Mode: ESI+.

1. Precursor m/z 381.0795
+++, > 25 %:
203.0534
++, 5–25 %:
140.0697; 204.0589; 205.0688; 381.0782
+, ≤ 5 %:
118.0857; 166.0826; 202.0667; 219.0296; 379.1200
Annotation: The ion is C15H18NaO10+. Possibly formed in the source. Estimated probability 0.91. RT = 0.2 min.
Assigned peaks: m/z 381.0782 C15H18NaO10+ precursor; m/z 203.0534 C6H12NaO6+

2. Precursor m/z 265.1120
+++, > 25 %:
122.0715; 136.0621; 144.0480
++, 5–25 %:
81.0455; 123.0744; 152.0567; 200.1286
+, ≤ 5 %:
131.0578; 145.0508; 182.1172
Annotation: The ion is C12H17N4OS+. Likely class: Diazines. Estimated probability 1.00. RT = 0.5 min.
Assigned peaks: m/z 144.0480 C6H10NOS+; m/z 122.0715 C6H8N3+; m/z 81.0455 C4H5N2+

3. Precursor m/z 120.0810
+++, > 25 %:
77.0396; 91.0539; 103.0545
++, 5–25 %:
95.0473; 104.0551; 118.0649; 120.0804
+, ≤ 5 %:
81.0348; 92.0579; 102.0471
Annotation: The ion is C8H10N+. Estimated probability 1.00. RT = 0.5 min.
Assigned peaks: m/z 120.0804 C8H10N+ precursor; m/z 103.0545 C8H7+ loss of NH3; m/z 91.0539 C7H7+ loss of CH3N; m/z 77.0396 C6H5+ loss of C2H5N

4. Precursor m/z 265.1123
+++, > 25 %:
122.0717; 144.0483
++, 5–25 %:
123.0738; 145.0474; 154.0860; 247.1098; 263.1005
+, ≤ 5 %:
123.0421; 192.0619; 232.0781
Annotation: The ion is C12H17N4OS+. Likely class: Diazines. Estimated probability 0.99. RT = 0.7 min.
Assigned peaks: m/z 144.0483 C6H10NOS+; m/z 122.0717 C6H8N3+

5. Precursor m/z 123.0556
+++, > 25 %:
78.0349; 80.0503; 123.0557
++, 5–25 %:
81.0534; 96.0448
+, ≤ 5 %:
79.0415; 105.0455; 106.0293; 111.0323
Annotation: Nicotinamide, NC(=O)c1cccnc1; C6H6N2O, [M+H]+. No standard was run. Estimated probability 0.91. RT = 0.3 min.
Assigned peaks: m/z 123.0557 C6H7N2O+ precursor; m/z 106.0293 C6H4NO+ loss of NH3; m/z 96.0448 C5H6NO+ loss of HCN; m/z 80.0503 C5H6N+ loss of HNCO; m/z 78.0349 C5H4N+ loss of CH3NO
Ranked candidates for C6H6N2O [M+H]+: Nicotinamide, NC(=O)c1cccnc1: 91%; not listed: 9%

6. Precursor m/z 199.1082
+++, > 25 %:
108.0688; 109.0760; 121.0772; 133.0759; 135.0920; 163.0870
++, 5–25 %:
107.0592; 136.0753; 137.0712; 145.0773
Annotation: Ion C9H15N2O3+, likely [M+H]+ of C9H14N2O3; structure open. Estimated probability 0.98. RT = 0.6 min.
Assigned peaks: m/z 163.0870 C9H11N2O+ loss of 2 H2O; m/z 145.0773 C9H9N2+ loss of 3 H2O; m/z 137.0712 C7H9N2O+ loss of C2H6O2; m/z 136.0753 C8H10NO+ loss of CH5NO2; m/z 135.0920 C8H11N2+ loss of CH2O2 + H2O; m/z 133.0759 C8H9N2+ loss of CH6O3; m/z 121.0772 C7H9N2+ loss of C2H6O3; m/z 109.0760 C6H9N2+ loss of C3H6O3; m/z 108.0688 C6H8N2+•
Ranked candidates for C9H14N2O3 [M+H]+: 2-Methyl-3-(2',3',4'-trihydroxybutyl)pyrazine, Cc1nccnc1CC(O)C(O)CO: 36%; 4-(6-methylpyrazin-2-yl)butane-1,2,3-triol, Cc1cncc(CC(O)C(O)CO)n1: 17%; not listed: 47%

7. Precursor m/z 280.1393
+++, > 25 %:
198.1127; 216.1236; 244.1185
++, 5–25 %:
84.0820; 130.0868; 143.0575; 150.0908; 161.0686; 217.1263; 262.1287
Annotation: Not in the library, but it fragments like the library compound (CC(C)(C)C(N)C(=O)OCC(=O)C(O)C(O)C(O)CO) offset by -14.0157 = -CH2. Ion C11H22NO7+, neutral C11H21NO7. The formula is firmer than the structure. RT = 0.3 min.
Assigned peaks: m/z 262.1287 C11H20NO6+ loss of H2O; m/z 244.1185 C11H18NO5+ loss of 2 H2O; m/z 216.1236 C10H18NO4+ loss of CH2O2 + H2O; m/z 198.1127 C10H16NO3+ loss of CH6O4; m/z 130.0868 C6H12NO2+; m/z 84.0820 C5H10N+

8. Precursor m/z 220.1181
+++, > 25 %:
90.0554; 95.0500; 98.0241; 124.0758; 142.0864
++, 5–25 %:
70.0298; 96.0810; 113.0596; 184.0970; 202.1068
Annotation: Tentative: pantothenic acid (C9H17NO5, [M+H]+), CC(C)(CO)C(O)C(=O)NCCC(=O)O, or a close isomer. (Organic oxygen compounds / Organooxygen compounds). RT = 0.7 min.
Assigned peaks: m/z 184.0970 C9H14NO3+ loss of 2 H2O; m/z 142.0864 C7H12NO2+ loss of C2H6O3; m/z 124.0758 C7H10NO+ loss of C2H8O4; m/z 113.0596 C6H9O2+; m/z 98.0241 C4H4NO2+; m/z 96.0810 C6H10N+; m/z 95.0500 C6H7O+; m/z 90.0554 C3H8NO2+; m/z 70.0298 C3H4NO+

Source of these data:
Species named by the depositors: Rhinoceros
Mass spectrometer: maXis
Preparation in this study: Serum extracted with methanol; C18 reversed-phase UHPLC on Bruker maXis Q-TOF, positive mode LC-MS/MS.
Title: SD Zoo - Rhino serum - 2020
